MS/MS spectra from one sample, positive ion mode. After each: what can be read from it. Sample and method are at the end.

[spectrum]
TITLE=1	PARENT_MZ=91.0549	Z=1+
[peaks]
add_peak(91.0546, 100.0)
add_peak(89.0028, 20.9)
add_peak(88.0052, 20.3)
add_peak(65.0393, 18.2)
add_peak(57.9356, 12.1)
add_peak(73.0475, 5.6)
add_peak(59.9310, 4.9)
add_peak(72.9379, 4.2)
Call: Unknown. Elutes at 6.5 min.

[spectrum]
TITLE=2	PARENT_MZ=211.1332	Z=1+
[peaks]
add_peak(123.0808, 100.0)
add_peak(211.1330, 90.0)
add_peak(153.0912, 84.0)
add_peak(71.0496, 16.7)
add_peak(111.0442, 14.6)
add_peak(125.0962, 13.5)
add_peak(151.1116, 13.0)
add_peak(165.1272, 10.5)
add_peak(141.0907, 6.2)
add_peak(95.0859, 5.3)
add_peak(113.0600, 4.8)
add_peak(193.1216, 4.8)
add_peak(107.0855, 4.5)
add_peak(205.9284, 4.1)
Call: Main product ions: 153.0912 C9H13O2+, 123.0808 C8H11O+, 71.0496 C4H7O+. Ion formula C12H19O3+; adduct and structure open. Estimated probability 1.00. Elutes at 8.0 min.

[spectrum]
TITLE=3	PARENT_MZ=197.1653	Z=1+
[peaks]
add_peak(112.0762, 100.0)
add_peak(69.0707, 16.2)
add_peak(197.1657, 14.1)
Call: Fragment formulas: 112.0762 C6H10NO+, 69.0707 C5H9+. C11H21N2O+; most likely C11H20N2O as [M+H]+. No structure assigned. Estimated probability 0.94. Elutes at 9.0 min.
Chance of each structure for C11H20N2O [M+H]+: 46% di(piperidin-1-yl)methanone, O=C(N1CCCCC1)N1CCCCC1; 54% none of these

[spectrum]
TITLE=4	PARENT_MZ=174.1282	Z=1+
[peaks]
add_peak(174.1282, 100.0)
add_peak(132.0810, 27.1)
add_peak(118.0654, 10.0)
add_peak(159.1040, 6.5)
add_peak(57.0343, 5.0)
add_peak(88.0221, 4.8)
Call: Fragment formulas: 132.0810 C9H10N+, 118.0654 C8H8N+. C12H16N+; most likely C12H15N as [M+H]+. No structure assigned. Estimated probability 0.98. Elutes at 9.2 min.
Chance of each structure for C12H15N [M+H]+: 44% 2,2,4-Trimethyl-1,2-dihydroquinoline, CC1=CC(C)(C)Nc2ccccc21; 56% none of these

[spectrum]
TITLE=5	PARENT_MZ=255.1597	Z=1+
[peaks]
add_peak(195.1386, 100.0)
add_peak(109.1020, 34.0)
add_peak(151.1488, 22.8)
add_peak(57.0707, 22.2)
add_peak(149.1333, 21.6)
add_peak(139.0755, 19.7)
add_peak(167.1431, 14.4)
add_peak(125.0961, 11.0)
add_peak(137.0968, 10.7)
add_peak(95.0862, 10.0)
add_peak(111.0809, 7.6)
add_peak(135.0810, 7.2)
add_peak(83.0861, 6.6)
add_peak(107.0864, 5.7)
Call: Main product ions: 195.1386 C12H19O2+, 151.1488 C11H19+, 109.1020 C8H13+. C14H23O4+; most likely C14H22O4 as [M+H]+. No structure assigned. Estimated probability 0.90. Elutes at 9.7 min.

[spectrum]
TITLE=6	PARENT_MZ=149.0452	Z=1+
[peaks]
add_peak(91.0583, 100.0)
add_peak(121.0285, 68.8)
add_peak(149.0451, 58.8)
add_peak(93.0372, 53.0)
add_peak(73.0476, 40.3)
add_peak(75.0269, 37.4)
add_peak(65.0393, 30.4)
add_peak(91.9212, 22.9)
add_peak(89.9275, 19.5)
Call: Unknown. Elutes at 10.7 min.

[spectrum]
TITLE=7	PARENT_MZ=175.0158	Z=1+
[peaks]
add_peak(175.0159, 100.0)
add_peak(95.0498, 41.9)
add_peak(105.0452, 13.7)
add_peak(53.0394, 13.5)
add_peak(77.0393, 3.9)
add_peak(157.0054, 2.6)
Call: The precursor loses HO3P (metaphosphoric acid) to 95.0498, H3O4P (phosphoric acid) to 77.0393. Characteristic ions: 77.0393 phenyl. Putatively Phenylphosphoric acid (C6H7O4P, [M+H]+): O=P(O)(O)Oc1ccccc1. Compound class: Organic acids and derivatives > Organic phosphoric acids and derivatives. Elutes at 10.8 min.

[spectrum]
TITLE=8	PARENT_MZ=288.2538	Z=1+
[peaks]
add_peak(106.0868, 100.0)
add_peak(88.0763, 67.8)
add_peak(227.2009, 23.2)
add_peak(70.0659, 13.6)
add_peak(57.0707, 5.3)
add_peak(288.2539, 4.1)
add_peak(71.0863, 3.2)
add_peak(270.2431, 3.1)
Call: Main product ions: 227.2009 C14H27O2+, 106.0868 C4H12NO2+, 88.0763 C4H10NO+, 71.0863 C5H11+, 70.0659 C4H8N+, 57.0707 C4H9+. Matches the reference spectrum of Lauryl diethanolamide. Formula C16H33NO3, ion [M+H]+, structure CCCCCCCCCCCC(=O)N(CCO)CCO. Chain isomers are possible. (Lipids and lipid-like molecules / Fatty Acyls). Elutes at 10.9 min.

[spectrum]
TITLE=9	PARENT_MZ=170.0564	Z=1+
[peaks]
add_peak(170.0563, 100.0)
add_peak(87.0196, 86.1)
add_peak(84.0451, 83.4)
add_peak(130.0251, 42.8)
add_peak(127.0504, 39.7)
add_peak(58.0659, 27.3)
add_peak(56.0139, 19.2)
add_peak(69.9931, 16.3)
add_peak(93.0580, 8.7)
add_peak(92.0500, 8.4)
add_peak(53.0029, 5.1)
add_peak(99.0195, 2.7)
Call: Assigned ions: 87.0196 C2H3N2O2+, 84.0451 C4H6NO+. C6H8N3O3+; most likely C6H7N3O3 as [M+H]+. No structure assigned. Estimated probability 0.86. Elutes at 11.0 min.
Chance of each structure for C6H7N3O3 [M+H]+: 12% 6-prop-2-enoxy-1H-1,3,5-triazine-2,4-dione, C=CCOc1nc(=O)[nH]c(=O)[nH]1; 12% 1-prop-2-enyl-1,3,5-triazinane-2,4,6-trione, C=CCn1c(=O)[nH]c(=O)[nH]c1=O; 76% none of these

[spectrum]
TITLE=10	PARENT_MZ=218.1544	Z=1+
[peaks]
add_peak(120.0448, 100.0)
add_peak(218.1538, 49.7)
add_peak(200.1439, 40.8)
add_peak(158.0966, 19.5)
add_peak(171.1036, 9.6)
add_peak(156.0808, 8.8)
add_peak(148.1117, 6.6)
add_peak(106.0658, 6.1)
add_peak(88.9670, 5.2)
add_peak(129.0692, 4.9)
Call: C14H20NO+; most likely C14H19NO as [M+H]+. No structure assigned. Estimated probability 0.73. Elutes at 11.0 min.

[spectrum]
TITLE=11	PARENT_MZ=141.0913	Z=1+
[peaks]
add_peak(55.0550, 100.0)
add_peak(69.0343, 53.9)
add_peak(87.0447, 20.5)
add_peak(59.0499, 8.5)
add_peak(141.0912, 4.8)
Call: Main product ions: 87.0447 C4H7O2+, 69.0343 C4H5O+, 59.0499 C3H7O+, 55.0550 C4H7+. Ion formula C8H13O2+; adduct and structure open. Estimated probability 1.00. Elutes at 11.1 min.

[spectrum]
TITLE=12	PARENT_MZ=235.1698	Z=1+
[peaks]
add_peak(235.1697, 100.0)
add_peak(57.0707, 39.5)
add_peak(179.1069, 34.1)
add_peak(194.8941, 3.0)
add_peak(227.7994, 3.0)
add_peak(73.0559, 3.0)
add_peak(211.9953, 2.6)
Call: Peaks explained: 179.1069 C11H15O2+, 57.0707 C4H9+. C15H23O2+; most likely C15H22O2 as [M+H]+. No structure assigned. Estimated probability 0.97. Elutes at 11.7 min.
Chance of each structure for C15H22O2 [M+H]+: 48% 3,5-Ditert-butyl-4-hydroxybenzaldehyde, CC(C)(C)c1cc(C=O)cc(C(C)(C)C)c1O; 5% 3,5-Di-tert-butylsalicylaldehyde, CC(C)(C)c1cc(C=O)c(O)c(C(C)(C)C)c1; 47% none of these

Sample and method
MS platform: Q Exactive HF
This injection: medium: BG11; run type: medium control; treatment: CutA protein flow injection; extract: 20% methanol
Dataset: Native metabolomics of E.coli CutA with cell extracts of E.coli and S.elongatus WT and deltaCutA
